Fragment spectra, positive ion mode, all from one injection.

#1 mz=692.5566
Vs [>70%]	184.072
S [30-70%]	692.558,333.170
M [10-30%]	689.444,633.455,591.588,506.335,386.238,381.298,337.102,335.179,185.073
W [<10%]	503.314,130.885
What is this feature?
Level 3: PC O-30:0 | C38H78NO7P | [M+H]+. RT 9.9 min.

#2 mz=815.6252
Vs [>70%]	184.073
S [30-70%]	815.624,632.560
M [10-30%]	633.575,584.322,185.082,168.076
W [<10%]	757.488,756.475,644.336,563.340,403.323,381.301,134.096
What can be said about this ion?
Composition C43H89N2NaO8P+; not identified further. This ion alone may not settle the call. Estimated probability 0.90. RT 10.0 min.
Fragment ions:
815.624: C43H89N2NaO8P+ precursor
563.340: C25H53N2NaO8P+
134.096: C9H12N+

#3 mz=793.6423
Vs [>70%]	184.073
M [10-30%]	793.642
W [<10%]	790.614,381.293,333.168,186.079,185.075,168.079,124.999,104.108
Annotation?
C43H90N2O8P+; most likely C43H86NO8P as [M+NH4]+. No structure assigned. Estimated probability 0.92. RT 10.0 min.
Fragment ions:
793.642: C43H90N2O8P+ precursor
184.073: C5H15NO4P+

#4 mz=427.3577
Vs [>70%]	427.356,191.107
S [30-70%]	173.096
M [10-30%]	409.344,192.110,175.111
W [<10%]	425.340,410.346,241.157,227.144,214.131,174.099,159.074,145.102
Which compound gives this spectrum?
C29H47O2+; most likely C29H46O2 as [M+H]+. No structure assigned. Likely class: Steroids and steroid derivatives. Estimated probability 0.93. RT 10.3 min.
Ranked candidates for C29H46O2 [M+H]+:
CCC(CCC(C)C1CCC2C3=C(CCC21C)C1(C)CCC(O)CC1=CC3=O)C(C)C (0.31)
something else (0.69)
Fragment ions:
427.356: C29H47O2+ precursor
241.157: C17H21O+ (loss of C12H26O)
227.144: C16H19O+
191.107: C12H15O2+
175.111: C12H15O+
173.096: C12H13O+
145.102: C11H13+

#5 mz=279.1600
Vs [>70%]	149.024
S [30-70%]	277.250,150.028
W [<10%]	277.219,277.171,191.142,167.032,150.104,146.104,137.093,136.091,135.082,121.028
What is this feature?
C16H23O4+; most likely C16H22O4 as [M+H]+. No structure assigned. Estimated probability 0.90. RT 10.5 min.
Ranked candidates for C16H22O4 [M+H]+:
di-sec-butyl phthalate, CCC(C)OC(=O)c1ccccc1C(=O)OC(C)CC (0.11)
Diisobutyl phthalate, CC(C)COC(=O)c1ccccc1C(=O)OCC(C)C (0.07)
Octyl hydrogen phthalate, CCCCCCCCOC(=O)c1ccccc1C(=O)O (0.05)
something else (0.77)
Fragment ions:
191.142: C13H19O+ (loss of C3H4O3)
149.024: C8H5O3+ (loss of C8H18O)
121.028: C7H5O2+ (loss of C9H18O2)

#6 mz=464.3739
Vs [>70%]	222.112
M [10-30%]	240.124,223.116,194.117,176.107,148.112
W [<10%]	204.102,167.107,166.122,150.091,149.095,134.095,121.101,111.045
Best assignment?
Composition C28H50NO4+; not identified further. Estimated probability 0.93. RT 10.5 min.
Fragment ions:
240.124: C12H18NO4+
222.112: C12H16NO3+
204.102: C12H14NO2+
194.117: C11H16NO2+
176.107: C11H14NO+
167.107: C10H15O2+
166.122: C10H16NO+
150.091: C9H12NO+
149.095: C10H13O+
148.112: C10H14N+
134.095: C9H12N+
121.101: C9H13+
111.045: C6H7O2+

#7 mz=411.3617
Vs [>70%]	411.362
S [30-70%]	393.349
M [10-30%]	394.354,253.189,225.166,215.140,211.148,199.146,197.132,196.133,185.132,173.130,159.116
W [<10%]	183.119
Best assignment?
Composition C29H47O+; not identified further. Estimated probability 0.95. RT 10.7 min.
Ranked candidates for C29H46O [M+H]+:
CC(C)CCCC(C)C1CCC2C3=CC=C4C(C)(CCC(O)C4(C)C)C3=CCC21C (0.21)
7-dehydroporiferasterol, CCC(C=CC(C)C1CCC2C3=CC=C4CC(O)CCC4(C)C3CCC21C)C(C)C (0.16)
CCC(CCC(C)C1CCC2C3=CCC4CC(=O)CCC4(C)C3=CCC21C)C(C)C (0.03)
CCC(CCC(C)C1CCC2C3=CC=C4CC(O)CCC4(C)C3=CCC21C)C(C)C (0.03)
something else (0.57)
Fragment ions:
411.362: C29H47O+ precursor
393.349: C29H45+ (loss of H2O)
211.148: C16H19+
197.132: C15H17+
185.132: C14H17+
183.119: C14H15+
159.116: C12H15+

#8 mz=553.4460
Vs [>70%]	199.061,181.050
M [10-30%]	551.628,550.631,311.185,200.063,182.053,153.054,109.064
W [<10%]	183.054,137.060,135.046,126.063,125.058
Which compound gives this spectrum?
C33H61O6+; most likely C33H60O6 as [M+H]+. No structure assigned. Estimated probability 0.95. RT 12.0 min.
Ranked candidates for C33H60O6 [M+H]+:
tris(2-ethylhexyl) cyclohexane-1,2,4-tricarboxylate, CCCCC(CC)COC(=O)C1CCC(C(=O)OCC(CC)CCCC)C(C(=O)OCC(CC)CCCC)C1 (0.18)
tris(2-ethylhexyl) cyclohexane-1,2,3-tricarboxylate, CCCCC(CC)COC(=O)C1CCCC(C(=O)OCC(CC)CCCC)C1C(=O)OCC(CC)CCCC (0.13)
trioctyl cyclohexane-1,3,5-tricarboxylate, CCCCCCCCOC(=O)C1CC(C(=O)OCCCCCCCC)CC(C(=O)OCCCCCCCC)C1 (0.06)
tris(2-ethylhexyl) cyclohexane-1,3,5-tricarboxylate, CCCCC(CC)COC(=O)C1CC(C(=O)OCC(CC)CCCC)CC(C(=O)OCC(CC)CCCC)C1 (0.04)
tris(6-methylheptyl) cyclohexane-1,3,5-tricarboxylate, CC(C)CCCCCOC(=O)C1CC(C(=O)OCCCCCC(C)C)CC(C(=O)OCCCCCC(C)C)C1 (0.03)
something else (0.56)
Fragment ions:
311.185: C17H27O5+
199.061: C9H11O5+
181.050: C9H9O4+
153.054: C8H9O3+
137.060: C8H9O2+
109.064: C7H9O+

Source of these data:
Source: Tunicata
MS platform: Bruker Maxis qTOF
Preparation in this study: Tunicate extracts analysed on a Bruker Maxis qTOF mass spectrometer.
Run details: material: tunicate extract; method: Bruker Maxis qTOF; setting: South Africa marine collection
Study: South African Tunicate Collection
Tags: Tunicates
